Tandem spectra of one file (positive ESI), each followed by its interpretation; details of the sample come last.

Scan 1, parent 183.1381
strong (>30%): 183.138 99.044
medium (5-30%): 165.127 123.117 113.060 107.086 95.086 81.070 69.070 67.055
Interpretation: Ion C11H19O2+, likely [M+H]+ of C11H18O2; structure open. Confidence 0.84. Observed at 308 s.
Peak assignments: 67.055 C5H7+; 69.070 C5H9+; 81.070 C6H9+; 95.086 C7H11+ (loss of C4H8O2); 99.044 C5H7O2+ (loss of C6H12); 107.086 C8H11+ (loss of C3H8O2); 113.060 C6H9O2+ (loss of C5H10); 123.117 C9H15+ (loss of C2H4O2); 165.127 C11H17O+ (loss of H2O); 183.138 C11H19O2+ (precursor)

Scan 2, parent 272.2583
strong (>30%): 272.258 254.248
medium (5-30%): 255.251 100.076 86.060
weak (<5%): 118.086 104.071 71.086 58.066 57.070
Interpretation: Ion C16H34NO2+, likely [M+H]+ of C16H33NO2; structure open. Confidence 0.81. Observed at 315 s.
Candidates for C16H33NO2 [M+H]+, with the chance of each: 0.11 CCCCCCCCCCCCN1CCOC(O)C1 (in silico); 0.89 not listed
Peak assignments: 86.060 C4H8NO+; 100.076 C5H10NO+; 254.248 C16H32NO+ (loss of H2O); 272.258 C16H34NO2+ (precursor)

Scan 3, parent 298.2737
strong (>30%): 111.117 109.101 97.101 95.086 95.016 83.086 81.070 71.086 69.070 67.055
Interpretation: The ion is C18H36NO2+. Confidence 1.00. Observed at 324 s.
Peak assignments: 67.055 C5H7+; 69.070 C5H9+; 71.086 C5H11+; 81.070 C6H9+; 83.086 C6H11+; 95.086 C7H11+; 97.101 C7H13+; 109.101 C8H13+; 111.117 C8H15+

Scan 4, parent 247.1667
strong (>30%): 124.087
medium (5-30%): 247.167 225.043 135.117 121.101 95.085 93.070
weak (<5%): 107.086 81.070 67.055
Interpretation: The ion is C12H19N6+. Confidence 0.98. Observed at 316 s.
Peak assignments: 81.070 C6H9+; 93.070 C7H9+; 95.085 C7H11+; 124.087 C6H10N3+; 247.167 C12H19N6+ (precursor)

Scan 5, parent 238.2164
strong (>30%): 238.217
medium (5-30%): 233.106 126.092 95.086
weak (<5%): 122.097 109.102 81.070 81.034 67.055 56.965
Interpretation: The ion is C15H28NO+. Confidence 0.99. Observed at 332 s.
Peak assignments: 67.055 C5H7+; 81.034 C5H5O+; 81.070 C6H9+; 95.086 C7H11+; 109.102 C8H13+; 122.097 C8H12N+; 126.092 C7H12NO+; 238.217 C15H28NO+ (precursor)

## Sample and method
Species: Rattus
MS platform: Q Exactive
Preparation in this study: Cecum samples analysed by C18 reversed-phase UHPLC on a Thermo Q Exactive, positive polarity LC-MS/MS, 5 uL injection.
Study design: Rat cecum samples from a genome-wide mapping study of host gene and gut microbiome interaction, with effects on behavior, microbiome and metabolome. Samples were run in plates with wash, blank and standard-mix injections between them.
This injection: method: C18 reversed-phase UHPLC, Q Exactive, positive mode; run type: standard; material: standard mix
Dataset: SEED - Rat Cecum
